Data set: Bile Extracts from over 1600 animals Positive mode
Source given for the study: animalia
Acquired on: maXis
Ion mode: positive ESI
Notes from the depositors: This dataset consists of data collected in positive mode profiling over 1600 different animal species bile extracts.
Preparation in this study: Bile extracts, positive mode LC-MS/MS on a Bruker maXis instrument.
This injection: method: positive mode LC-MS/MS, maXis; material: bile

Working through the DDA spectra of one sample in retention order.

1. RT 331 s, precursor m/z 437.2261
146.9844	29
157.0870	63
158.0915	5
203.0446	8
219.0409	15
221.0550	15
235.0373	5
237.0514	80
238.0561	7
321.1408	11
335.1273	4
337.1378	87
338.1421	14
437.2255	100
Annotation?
Ion C18H39NaO8P+, likely [M+Na]+ of C18H39O8P; structure open. Class: Organic phosphoric acids and derivatives.
Possible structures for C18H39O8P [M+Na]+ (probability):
- bis(2-butoxyethyl) 2-(4-hydroxybutoxy)ethyl phosphate, CCCCOCCOP(=O)(OCCOCCCC)OCCOCCCCO (0.36)
- bis(2-butoxyethyl) 2-(3-hydroxybutoxy)ethyl phosphate, CCCCOCCOP(=O)(OCCOCCCC)OCCOCCC(C)O (0.25)
- bis(2-butoxyethyl) 2-(2-hydroxybutoxy)ethyl phosphate, CCCCOCCOP(=O)(OCCOCCCC)OCCOCC(O)CC (in silico) (0.04)
- something else (0.35)
Assigned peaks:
- 146.9844 = C4H4O4P+
- 157.0870 = C8H13O3+
- 321.1408 = C12H27NaO6P+
- 337.1378 = C12H27NaO7P+
- 437.2255 = precursor

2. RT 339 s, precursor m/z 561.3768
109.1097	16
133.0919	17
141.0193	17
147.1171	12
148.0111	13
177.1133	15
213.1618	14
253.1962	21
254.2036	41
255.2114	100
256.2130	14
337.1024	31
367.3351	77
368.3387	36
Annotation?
Ion formula C33H53O7+; adduct and structure open.
Possible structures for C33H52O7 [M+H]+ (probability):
- Vitamin D3 glucosiduronate, C=C1CCC(OC2OC(C(=O)O)C(O)C(O)C2O)CC1=CC=C1CCCC2(C)C1CCC2C(C)CCCC(C)C (0.14)
- something else (0.86)
Assigned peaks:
- 141.0193 = C6H5O4+
- 147.1171 = C11H15+
- 213.1618 = C16H21+
- 253.1962 = C19H25+
- 255.2114 = C19H27+
- 367.3351 = C27H43+

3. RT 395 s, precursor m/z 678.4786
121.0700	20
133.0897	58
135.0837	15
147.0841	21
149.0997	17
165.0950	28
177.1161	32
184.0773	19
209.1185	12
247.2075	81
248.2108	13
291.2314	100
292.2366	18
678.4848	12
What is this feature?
Best ion formula, uncertain: C35H68NO11+.
Assigned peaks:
- 209.1185 = C12H17O3+
- 247.2075 = C17H27O+
- 291.2314 = C19H31O2+
- 678.4848 = precursor

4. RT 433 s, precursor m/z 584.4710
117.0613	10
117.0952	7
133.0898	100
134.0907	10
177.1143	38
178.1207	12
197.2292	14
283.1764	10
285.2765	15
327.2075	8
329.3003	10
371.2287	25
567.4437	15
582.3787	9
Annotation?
Ion formula C30H66NO9+; adduct and structure open.
Assigned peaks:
- 178.1207 = C11H16NO+
- 283.1764 = C12H27O7+
- 285.2765 = C18H37O2+
- 371.2287 = C16H35O9+
- 567.4437 = C30H63O9+ loss of NH3

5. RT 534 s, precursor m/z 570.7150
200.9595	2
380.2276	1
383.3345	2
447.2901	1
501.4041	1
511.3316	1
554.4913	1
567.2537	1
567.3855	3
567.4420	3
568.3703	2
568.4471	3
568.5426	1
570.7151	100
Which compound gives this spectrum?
No confident match or formula.

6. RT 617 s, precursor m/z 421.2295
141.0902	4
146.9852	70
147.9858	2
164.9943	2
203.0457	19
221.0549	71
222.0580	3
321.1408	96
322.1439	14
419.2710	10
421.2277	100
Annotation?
Ion formula C18H39NaO7P+; adduct and structure open. Class: Organic phosphoric acids and derivatives.
Assigned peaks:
- 141.0902 = C8H13O2+
- 146.9852 = C4H4O4P+
- 321.1408 = C12H27NaO6P+
- 421.2277 = precursor

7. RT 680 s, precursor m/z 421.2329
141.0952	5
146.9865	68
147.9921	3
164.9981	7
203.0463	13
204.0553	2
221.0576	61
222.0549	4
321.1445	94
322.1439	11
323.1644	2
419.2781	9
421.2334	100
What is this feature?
Ion formula C18H39NaO7P+; adduct and structure open. Class: Organic phosphoric acids and derivatives.
Assigned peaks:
- 321.1445 = C12H27NaO6P+
- 421.2334 = precursor

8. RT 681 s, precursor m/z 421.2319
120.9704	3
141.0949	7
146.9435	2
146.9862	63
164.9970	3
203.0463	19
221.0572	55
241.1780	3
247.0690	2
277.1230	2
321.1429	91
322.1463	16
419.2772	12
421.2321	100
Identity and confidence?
Ion formula C18H39NaO7P+; adduct and structure open. Class: Organic phosphoric acids and derivatives.
Assigned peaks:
- 321.1429 = C12H27NaO6P+
- 421.2321 = precursor
